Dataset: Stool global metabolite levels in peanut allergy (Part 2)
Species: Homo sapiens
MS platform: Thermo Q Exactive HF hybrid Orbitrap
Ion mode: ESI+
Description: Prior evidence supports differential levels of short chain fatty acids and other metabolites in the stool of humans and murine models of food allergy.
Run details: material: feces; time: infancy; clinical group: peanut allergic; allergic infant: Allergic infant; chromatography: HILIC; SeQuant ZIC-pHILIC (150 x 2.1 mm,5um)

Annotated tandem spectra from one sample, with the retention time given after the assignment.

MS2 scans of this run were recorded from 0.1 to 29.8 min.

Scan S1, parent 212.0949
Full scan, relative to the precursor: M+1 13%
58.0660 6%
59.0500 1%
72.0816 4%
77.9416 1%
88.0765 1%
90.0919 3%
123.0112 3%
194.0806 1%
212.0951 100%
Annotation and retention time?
The ion is C7H18NO4S+. Likely class: Organic sulfonic acids and derivatives. Confidence 1.00. Eluted at 4.28 min.
Peak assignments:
  212.0951: precursor
  123.0112: C3H7O3S+
  90.0919: C4H12NO+
  88.0765: C4H10NO+
  72.0816: C4H10N+
  59.0500: C3H7O+
  58.0660: C3H8N+
Possible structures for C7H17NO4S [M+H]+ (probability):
  30% C[N+](C)(CCO)CCCS(=O)(=O)[O-]
  70% not listed

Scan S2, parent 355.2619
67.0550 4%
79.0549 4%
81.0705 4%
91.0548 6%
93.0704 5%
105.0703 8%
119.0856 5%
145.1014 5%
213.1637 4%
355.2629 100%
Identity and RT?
The ion is C24H35O2+. Likely class: Steroids and steroid derivatives. Possibly formed in the source. Confidence 0.99. Eluted at 3.64 min.
Peak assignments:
  355.2629: precursor
  213.1637: C16H21+
  145.1014: C11H13+
  119.0856: C9H11+
  105.0703: C8H9+
  93.0704: C7H9+
  91.0548: C7H7+
  81.0705: C6H9+
  79.0549: C6H7+
  67.0550: C5H7+

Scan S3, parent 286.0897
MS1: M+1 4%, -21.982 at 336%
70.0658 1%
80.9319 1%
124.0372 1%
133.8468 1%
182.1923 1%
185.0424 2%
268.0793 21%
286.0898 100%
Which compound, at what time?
Likely formula C10H17NO7 ([M+Na]+, ion C10H17NNaO7+). Likely class: Organooxygen compounds. Confidence 0.97. Eluted at 4.79 min.
Peak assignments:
  286.0898: precursor
  268.0793: C10H15NNaO6+
  185.0424: C6H10NaO5+
Possible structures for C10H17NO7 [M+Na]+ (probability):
  10% CC(=O)N(C(C)=O)C1C(O)OC(CO)C(O)C1O
  7% CC(=O)NC1C(O)OC(COC(C)=O)C(O)C1O
  3% CC(=O)N(C(C)=O)C(C=O)C(O)C(O)C(O)CO
  80% not listed

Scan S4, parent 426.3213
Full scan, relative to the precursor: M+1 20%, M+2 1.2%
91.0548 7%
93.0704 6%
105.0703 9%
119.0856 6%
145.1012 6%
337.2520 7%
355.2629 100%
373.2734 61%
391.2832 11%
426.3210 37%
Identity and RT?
[M+NH4]+, C24H40O5, CC(CCC(=O)O)C1CCC2C3C(O)CC4CC(O)CCC4(C)C3CC(O)C12C, cholic acid [level 2]. (Lipids and lipid-like molecules > Steroids and steroid derivatives). Eluted at 3.58 min.
Peak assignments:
  426.3210: precursor
  373.2734: C24H37O3+
  355.2629: C24H35O2+
  337.2520: C24H33O+
  145.1012: C11H13+
  119.0856: C9H11+
  105.0703: C8H9+
  93.0704: C7H9+
  91.0548: C7H7+

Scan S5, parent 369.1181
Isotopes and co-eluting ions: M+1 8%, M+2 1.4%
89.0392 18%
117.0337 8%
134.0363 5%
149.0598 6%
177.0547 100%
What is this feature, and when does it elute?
[M+H]+, C17H20O9, c1c(C=CC(=O)OC2C(O)CC(O)(C(=O)O)CC2O)ccc(OC)c1O, 1,3,5-trihydroxy-4-[(E)-3-(3-hydroxy-4-methoxyphenyl)prop-2-enoyl]oxycyclohexane-1-carboxylic acid [level 2]. Compound class: Organic oxygen compounds > Organooxygen compounds. Eluted at 3.67 min.
Peak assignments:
  177.0547: C10H9O3+
  149.0598: C9H9O2+
  117.0337: C8H5O+
  89.0392: C7H5+

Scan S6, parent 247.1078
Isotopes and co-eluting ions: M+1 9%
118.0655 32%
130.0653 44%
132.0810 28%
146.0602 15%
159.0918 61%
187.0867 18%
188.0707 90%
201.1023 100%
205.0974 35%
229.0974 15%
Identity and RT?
Putatively N-Acetyltryptophan (C13H14N2O3, [M+H]+): CC(=O)NC(Cc1c[nH]c2ccccc12)C(=O)O. Compound class: Carboxylic acids and derivatives. Eluted at 4.50 min.
Peak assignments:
  229.0974: C13H13N2O2+
  205.0974: C11H13N2O2+
  201.1023: C12H13N2O+
  188.0707: C11H10NO2+
  187.0867: C11H11N2O+
  159.0918: C10H11N2+ tryptophan immonium
  146.0602: C9H8NO+
  132.0810: C9H10N+
  130.0653: C9H8N+ indolylmethyl (quinolinium)
  118.0655: C8H8N+

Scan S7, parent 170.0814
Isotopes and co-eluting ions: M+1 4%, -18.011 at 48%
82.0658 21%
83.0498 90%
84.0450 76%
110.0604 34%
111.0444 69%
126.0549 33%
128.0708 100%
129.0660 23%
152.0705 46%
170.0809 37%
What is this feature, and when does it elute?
The ion is C8H12NO3+. Confidence 1.00. Eluted at 4.28 min.
Peak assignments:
  170.0809: precursor
  152.0705: C8H10NO2+
  128.0708: C6H10NO2+
  126.0549: C6H8NO2+
  111.0444: C6H7O2+
  110.0604: C6H8NO+
  84.0450: C4H6NO+
  83.0498: C5H7O+
  82.0658: C5H8N+

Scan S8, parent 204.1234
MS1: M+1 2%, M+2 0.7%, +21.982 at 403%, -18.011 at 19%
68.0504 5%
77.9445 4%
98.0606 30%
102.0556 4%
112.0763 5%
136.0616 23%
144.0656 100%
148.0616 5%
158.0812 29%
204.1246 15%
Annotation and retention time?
The ion is C9H18NO4+. Confidence 0.94. Eluted at 3.64 min.
Peak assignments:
  204.1246: precursor
  158.0812: C7H12NO3+
  144.0656: C6H10NO3+
  136.0616: C4H10NO4+
  112.0763: C6H10NO+
  102.0556: C4H8NO2+
  98.0606: C5H8NO+
  68.0504: C4H6N+

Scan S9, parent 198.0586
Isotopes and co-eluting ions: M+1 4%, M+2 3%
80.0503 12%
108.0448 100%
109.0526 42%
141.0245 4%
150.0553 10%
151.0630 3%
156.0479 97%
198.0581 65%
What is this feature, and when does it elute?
The ion is C9H12NO2S+. Confidence 1.00. Eluted at 3.70 min.
Peak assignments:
  198.0581: precursor
  156.0479: C7H10NOS+
  150.0553: C8H8NO2+
  109.0526: C6H7NO+•
  108.0448: C6H6NO+
  80.0503: C5H6N+

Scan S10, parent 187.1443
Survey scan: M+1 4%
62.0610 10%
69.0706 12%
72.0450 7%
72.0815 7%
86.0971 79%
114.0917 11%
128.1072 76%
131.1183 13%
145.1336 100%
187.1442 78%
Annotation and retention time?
Putatively N-(5-acetamidopentyl)acetamide (C9H18N2O2, [M+H]+): CC(=O)NCCCCCNC(C)=O. Class: Organic acids and derivatives / Carboxylic acids and derivatives. Eluted at 3.60 min.
Peak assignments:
  187.1442: precursor
  145.1336: C7H17N2O+
  131.1183: C6H15N2O+
  128.1072: C7H14NO+
  114.0917: C6H12NO+
  86.0971: C5H12N+
  72.0815: C4H10N+
  72.0450: C3H6NO+
  69.0706: C5H9+

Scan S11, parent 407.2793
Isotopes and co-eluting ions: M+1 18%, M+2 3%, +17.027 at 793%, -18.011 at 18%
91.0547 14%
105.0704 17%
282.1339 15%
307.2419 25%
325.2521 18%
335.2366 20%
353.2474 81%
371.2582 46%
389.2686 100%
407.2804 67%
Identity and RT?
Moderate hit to 3-alpha-7-beta-12-keto, CC(CCC(=O)O)C1CCC2C3C(O)CC4CC(O)CCC4(C)C3CC(=O)C12C; C24H38O5 as [M+H]+. The formula is firmer than the structure. Compound class: Steroids and steroid derivatives. Eluted at 3.57 min.
Peak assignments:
  407.2804: precursor
  389.2686: C24H37O4+
  371.2582: C24H35O3+
  353.2474: C24H33O2+
  335.2366: C24H31O+
  325.2521: C23H33O+
  307.2419: C23H31+
  105.0704: C8H9+
  91.0547: C7H7+

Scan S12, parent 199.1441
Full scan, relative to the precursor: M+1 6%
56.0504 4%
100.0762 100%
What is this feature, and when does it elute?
The ion is C10H19N2O2+. Confidence 0.99. Eluted at 3.97 min.
Peak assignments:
  100.0762: C5H10NO+

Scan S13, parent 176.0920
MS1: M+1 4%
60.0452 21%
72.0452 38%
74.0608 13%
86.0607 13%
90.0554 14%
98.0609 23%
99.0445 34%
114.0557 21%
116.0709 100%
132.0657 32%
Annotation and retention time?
The ion is C7H14NO4+. Confidence 0.98. Eluted at 4.75 min.
Peak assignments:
  132.0657: C5H10NO3+
  116.0709: C5H10NO2+
  114.0557: C5H8NO2+
  99.0445: C5H7O2+
  98.0609: C5H8NO+
  90.0554: C3H8NO2+
  86.0607: C4H8NO+
  74.0608: C3H8NO+
  72.0452: C3H6NO+
  60.0452: C2H6NO+

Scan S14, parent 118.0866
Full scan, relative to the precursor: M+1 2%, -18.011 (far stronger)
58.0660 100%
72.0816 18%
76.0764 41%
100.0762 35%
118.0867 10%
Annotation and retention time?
The ion is C5H12NO2+. Likely class: Carboxylic acids and derivatives. Confidence 1.00. Eluted at 4.31 min.
Peak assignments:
  118.0867: precursor
  100.0762: C5H10NO+
  76.0764: C3H10NO+
  72.0816: C4H10N+
  58.0660: C3H8N+

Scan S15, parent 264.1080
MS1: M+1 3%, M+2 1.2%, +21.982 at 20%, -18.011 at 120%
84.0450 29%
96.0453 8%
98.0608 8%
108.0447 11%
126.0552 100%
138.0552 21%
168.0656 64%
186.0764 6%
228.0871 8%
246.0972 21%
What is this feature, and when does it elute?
Likely formula C10H17NO7 ([M+H]+, ion C10H18NO7+). Likely class: Organooxygen compounds. Confidence 0.99. Eluted at 4.68 min.
Peak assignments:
  246.0972: C10H16NO6+
  228.0871: C10H14NO5+
  186.0764: C8H12NO4+
  168.0656: C8H10NO3+
  138.0552: C7H8NO2+
  126.0552: C6H8NO2+
  108.0447: C6H6NO+
  98.0608: C5H8NO+
  96.0453: C5H6NO+
  84.0450: C4H6NO+
Possible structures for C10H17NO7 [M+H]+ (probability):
  28% CC(=O)NC1C(O)OC(COC(C)=O)C(O)C1O
  9% CC(=O)N(C(C)=O)C1C(O)OC(CO)C(O)C1O
  63% not listed

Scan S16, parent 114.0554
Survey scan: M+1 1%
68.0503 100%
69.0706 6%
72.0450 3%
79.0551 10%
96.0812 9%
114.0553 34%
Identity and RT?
The ion is C5H8NO2+. Likely class: Carboxylic acids and derivatives. Confidence 1.00. Eluted at 5.32 min.
Peak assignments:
  114.0553: precursor
  68.0503: C4H6N+
Possible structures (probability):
  35% 1-Pyrroline-5-carboxylic acid, O=C(O)C1CCC=N1 as [M+H]+
  5% 4-hydroxyproline, O=C(O)C1CC(O)CN1 as [M+H-H2O]+
  4% Propargylglycine, C#CCC(N)C(=O)O as [M+H]+
  3% Acetic acid, 2-(prop-2-ynylamino)-, C#CCNCC(=O)O as [M+H]+
  53% not listed

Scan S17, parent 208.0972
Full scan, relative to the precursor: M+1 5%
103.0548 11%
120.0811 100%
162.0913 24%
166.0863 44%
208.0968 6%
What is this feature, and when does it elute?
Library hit: N-acetylphenylalanine; C11H13NO3; [M+H]+; CC(=O)NC(Cc1ccccc1)C(=O)O. A positional isomer or stereoisomer could give the same spectrum. Belongs to Carboxylic acids and derivatives. Eluted at 3.61 min.
Peak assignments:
  208.0968: precursor
  166.0863: C9H12NO2+
  162.0913: C10H12NO+
  120.0811: C8H10N+ phenylalanine immonium
  103.0548: C8H7+

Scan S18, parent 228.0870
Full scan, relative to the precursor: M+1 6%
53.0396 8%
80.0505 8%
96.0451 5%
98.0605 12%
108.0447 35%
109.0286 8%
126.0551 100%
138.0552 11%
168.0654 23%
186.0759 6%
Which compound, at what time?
The ion is C10H14NO5+. Confidence 1.00. Eluted at 5.01 min.
Peak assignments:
  186.0759: C8H12NO4+
  168.0654: C8H10NO3+
  138.0552: C7H8NO2+
  126.0551: C6H8NO2+
  109.0286: C6H5O2+
  108.0447: C6H6NO+
  98.0605: C5H8NO+
  96.0451: C5H6NO+
  80.0505: C5H6N+
  53.0396: C4H5+
